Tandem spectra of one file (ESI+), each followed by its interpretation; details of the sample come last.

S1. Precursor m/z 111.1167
BIG PEAKS (above 33% of base peak): 69.0702 [C5H9+ (C3H6 lost)]
MID-SIZE PEAKS (8-33%): 55.0547 [C4H7+ (C4H8 lost)],79.0180,87.0040,88.0231
SMALL PEAKS (below 8%): 56.9652,70.9420,88.0042,97.0095
Composition C8H15+; not identified further. Estimated probability 0.99. Eluted at 3.0 min.

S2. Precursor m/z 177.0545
BIG PEAKS (above 33% of base peak): 149.0233 [C8H5O3+ (C2H4 lost)]
MID-SIZE PEAKS (8-33%): 119.0490 [C8H7O+ (C2H2O2 lost)]
SMALL PEAKS (below 8%): 58.0655,88.0215,128.9502
Composition C10H9O3+; not identified further. Possibly formed in the source. Estimated probability 0.95. Eluted at 6.0 min.

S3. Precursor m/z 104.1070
BIG PEAKS (above 33% of base peak): 104.1070 [C5H14NO+ (precursor)]
MID-SIZE PEAKS (8-33%): 58.0656 [C3H8N+ (C2H6O lost)],60.0812 [C3H10N+ (C2H4O lost)]
SMALL PEAKS (below 8%): 97.0076
Composition C5H14NO+; not identified further. Estimated probability 1.00. Eluted at 0.3 min.

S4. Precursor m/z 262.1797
BIG PEAKS (above 33% of base peak): 262.1798 [C16H24NO2+ (precursor)]
MID-SIZE PEAKS (8-33%): 58.0656 [C3H8N+]
SMALL PEAKS (below 8%): 58.0251,255.7847
Composition C16H24NO2+; not identified further. Estimated probability 0.93. Eluted at 9.7 min.
Possible structures for C16H25NO3 [M+H-H2O]+ (probability): Axomadol, COc1cccc(C2(O)CC(O)CCC2CN(C)C)c1 (0.30) | something else (0.70)

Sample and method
Source: Homo sapiens
Mass spectrometer: Q Exactive
Extract: 80% ethanol
Dose: dilution factor 625
Method: Kinetex 2.6 um C18
Material: serum (NIST SRM 1950)
Project: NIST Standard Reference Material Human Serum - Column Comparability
